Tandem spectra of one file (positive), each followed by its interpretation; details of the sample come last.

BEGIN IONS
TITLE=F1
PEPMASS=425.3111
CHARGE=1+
59.0500 100 C3H7O+
117.0913 22 C6H13O2+
101.0601 15 C5H9O2+
57.0343 8 C3H5O+
411.2586 6
71.0862 4
89.0602 3
266.2480 3
175.1336 3
57.0707 3
99.0810 2
85.1019 2
115.0756 2
END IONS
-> PPG (7), CC(O)COC(C)COC(C)COC(C)COC(C)COC(C)COC(C)CO or a close isomer (C21H44O8, [M+H]+). Class: Organooxygen compounds. It comes off at 2729 s.
Structure candidates for C21H44O8 [M+H]+, most likely first: 0.49 PPG (7), CC(O)COC(C)COC(C)COC(C)COC(C)COC(C)COC(C)CO | 0.51 other

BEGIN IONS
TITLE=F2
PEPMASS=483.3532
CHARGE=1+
59.0500 100 C3H7O+
117.0913 20 C6H13O2+
101.0601 19
57.0344 8 C3H5O+
89.0602 4
90.9773 3
66.9026 3
115.0754 3 C6H11O2+
133.0867 2
175.1340 2 C9H19O3+
END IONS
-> [M+H]+, C24H50O9, CC(O)COC(C)COC(C)COC(C)COC(C)COC(C)COC(C)COC(C)CO, PPG (8) [level 2]. (Organic oxygen compounds / Organooxygen compounds). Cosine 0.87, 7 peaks. It comes off at 2729 s.

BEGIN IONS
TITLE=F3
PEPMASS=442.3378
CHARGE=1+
59.0499 100 C3H7O+
117.0912 34 C6H13O2+
90.9771 11
57.0344 7 C3H5O+
175.1330 6 C9H19O3+
115.0757 4
139.0155 4
81.0702 4
343.1715 4
57.0707 3
89.0602 3
98.9847 2
99.0811 2
85.1018 2
220.9355 2
END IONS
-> PPG (7), CC(O)COC(C)COC(C)COC(C)COC(C)COC(C)COC(C)CO or a close isomer (C21H44O8, [M+NH4]+). Class: Organooxygen compounds. It comes off at 2729 s.
Structure candidates for C21H44O8 [M+NH4]+, most likely first: 0.34 PPG (7), CC(O)COC(C)COC(C)COC(C)COC(C)COC(C)COC(C)CO | 0.06 CC(O)COCC(C)OCC(C)OCC(C)OCC(C)OCC(C)OCC(C)O | 0.60 other

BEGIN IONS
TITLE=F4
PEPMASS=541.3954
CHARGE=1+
59.0500 100 C3H7O+
101.0601 21 C5H9O2+
117.0913 18 C6H13O2+
57.0343 9 C3H5O+
89.0603 7 C4H9O2+
66.9059 7
90.9772 6
115.0756 4 C6H11O2+
71.0862 4
133.0862 3
END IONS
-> PPG (9), CC(O)COC(C)COC(C)COC(C)COC(C)COC(C)COC(C)COC(C)COC(C)CO or a close isomer (C27H56O10, [M+H]+). Class: Organooxygen compounds. It comes off at 2731 s.
Structure candidates for C27H56O10 [M+H]+, most likely first: 0.46 PPG (9), CC(O)COC(C)COC(C)COC(C)COC(C)COC(C)COC(C)COC(C)COC(C)CO | 0.54 other

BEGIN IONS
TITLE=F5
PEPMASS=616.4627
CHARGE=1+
59.0499 100 C3H7O+
117.0913 28 C6H13O2+
89.0603 13 C4H9O2+
57.0342 10 C3H5O+
101.0600 6 C5H9O2+
133.0865 6 C6H13O3+
90.9771 6
175.1333 3
115.0760 3
73.0292 3
80.9485 2
87.0446 2
99.0807 2
END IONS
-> PPG (10), CC(O)COC(C)COC(C)COC(C)COC(C)COC(C)COC(C)COC(C)COC(C)COC(C)CO or a close isomer (C30H62O11, [M+NH4]+). Class: Organooxygen compounds. It comes off at 2732 s.
Structure candidates for C30H62O11 [M+NH4]+, most likely first: 0.29 PPG (10), CC(O)COC(C)COC(C)COC(C)COC(C)COC(C)COC(C)COC(C)COC(C)COC(C)CO | 0.71 other

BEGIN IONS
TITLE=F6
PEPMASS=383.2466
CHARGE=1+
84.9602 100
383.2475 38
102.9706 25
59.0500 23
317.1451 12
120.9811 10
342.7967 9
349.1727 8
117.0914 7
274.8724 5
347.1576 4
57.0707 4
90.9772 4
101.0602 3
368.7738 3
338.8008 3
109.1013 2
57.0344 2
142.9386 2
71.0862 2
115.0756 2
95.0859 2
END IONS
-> Unknown. It comes off at 2733 s.

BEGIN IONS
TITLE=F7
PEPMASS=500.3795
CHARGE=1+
59.0499 100 C3H7O+
117.0913 33 C6H13O2+
338.8009 22
364.7798 9
336.8035 9
57.0343 8 C3H5O+
276.9505 8
362.7816 5
175.1327 5 C9H19O3+
90.9773 5
270.8774 5
274.8715 5
334.8050 4
115.0756 4
360.7853 4
337.8054 3
272.8739 3
101.0601 3
274.9529 3
345.1770 3
275.9571 3
354.7961 2
END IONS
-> PPG (8), CC(O)COC(C)COC(C)COC(C)COC(C)COC(C)COC(C)COC(C)CO or a close isomer (C24H50O9, [M+NH4]+). Class: Organooxygen compounds. It comes off at 2734 s.
Structure candidates for C24H50O9 [M+NH4]+, most likely first: 0.36 PPG (8), CC(O)COC(C)COC(C)COC(C)COC(C)COC(C)COC(C)COC(C)CO | 0.10 CC(O)COC(C)COC(C)COC(C)COCC(C)OCC(C)OCC(C)OCC(C)O | 0.54 other

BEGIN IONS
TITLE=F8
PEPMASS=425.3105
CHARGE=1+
59.0500 100 C3H7O+
117.0913 21 C6H13O2+
101.0601 15 C5H9O2+
57.0344 8 C3H5O+
411.2590 6
71.0862 4 C5H11+
57.0707 4
85.1017 3
175.1335 3
115.0754 2
266.2475 2
155.0698 2
274.9053 2
89.0602 2
END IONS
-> PPG (7), CC(O)COC(C)COC(C)COC(C)COC(C)COC(C)COC(C)CO or a close isomer (C21H44O8, [M+H]+). Class: Organooxygen compounds. It comes off at 2735 s.
Structure candidates for C21H44O8 [M+H]+, most likely first: 0.48 PPG (7), CC(O)COC(C)COC(C)COC(C)COC(C)COC(C)COC(C)CO | 0.52 other

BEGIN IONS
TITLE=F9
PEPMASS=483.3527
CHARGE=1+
59.0499 100 C3H7O+
117.0913 22 C6H13O2+
101.0601 21
57.0343 8 C3H5O+
89.0603 4
90.9771 4
175.1329 3 C9H19O3+
115.0759 3 C6H11O2+
END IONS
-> [M+H]+ of PPG (8) (C24H50O9); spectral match. CC(O)COC(C)COC(C)COC(C)COC(C)COC(C)COC(C)COC(C)CO. Belongs to Organic oxygen compounds / Organooxygen compounds. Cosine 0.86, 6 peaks. It comes off at 2735 s.

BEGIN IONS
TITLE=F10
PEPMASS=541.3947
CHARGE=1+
59.0499 100 C3H7O+
101.0601 22 C5H9O2+
117.0912 20 C6H13O2+
57.0344 10 C3H5O+
89.0601 7 C4H9O2+
115.0755 5 C6H11O2+
90.9772 5
133.0861 3
END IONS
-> PPG (9), CC(O)COC(C)COC(C)COC(C)COC(C)COC(C)COC(C)COC(C)COC(C)CO or a close isomer (C27H56O10, [M+H]+). Class: Organooxygen compounds. It comes off at 2736 s.
Structure candidates for C27H56O10 [M+H]+, most likely first: 0.46 PPG (9), CC(O)COC(C)COC(C)COC(C)COC(C)COC(C)COC(C)COC(C)COC(C)CO | 0.54 other

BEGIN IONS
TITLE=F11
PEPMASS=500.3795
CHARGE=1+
59.0499 100 C3H7O+
117.0912 37 C6H13O2+
338.8006 19
364.7803 9
336.8040 9
57.0343 9 C3H5O+
276.9501 8
175.1329 6 C9H19O3+
360.7850 5
362.7804 5
272.8730 5
274.9522 5
90.9772 5
270.8769 4
115.0756 4 C6H11O2+
334.8064 4
274.8729 4
101.0598 4
354.7953 3
57.0706 3
END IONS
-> PPG (8), CC(O)COC(C)COC(C)COC(C)COC(C)COC(C)COC(C)COC(C)CO or a close isomer (C24H50O9, [M+NH4]+). Class: Organooxygen compounds. It comes off at 2739 s.
Structure candidates for C24H50O9 [M+NH4]+, most likely first: 0.36 PPG (8), CC(O)COC(C)COC(C)COC(C)COC(C)COC(C)COC(C)COC(C)CO | 0.10 CC(O)COC(C)COC(C)COC(C)COCC(C)OCC(C)OCC(C)OCC(C)O | 0.54 other

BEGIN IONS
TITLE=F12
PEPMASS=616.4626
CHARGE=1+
59.0499 100 C3H7O+
117.0912 29 C6H13O2+
89.0602 15 C4H9O2+
57.0342 9 C3H5O+
573.2153 8
133.0860 7 C6H13O3+
115.0756 6 C6H11O2+
90.9771 6
175.1328 3
572.2176 3
99.0810 2
71.0862 2
57.0707 2
80.9483 2
87.0446 2
END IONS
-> PPG (10), CC(O)COC(C)COC(C)COC(C)COC(C)COC(C)COC(C)COC(C)COC(C)COC(C)CO or a close isomer (C30H62O11, [M+NH4]+). Class: Organooxygen compounds. It comes off at 2740 s.
Structure candidates for C30H62O11 [M+NH4]+, most likely first: 0.29 PPG (10), CC(O)COC(C)COC(C)COC(C)COC(C)COC(C)COC(C)COC(C)COC(C)COC(C)CO | 0.71 other

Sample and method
Sample origin: Bathymodiolus gladius
Acquired on: Q Exactive
Preparation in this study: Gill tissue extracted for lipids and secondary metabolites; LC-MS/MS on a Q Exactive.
Material: gill tissue
Study: Bathymodiolus comp
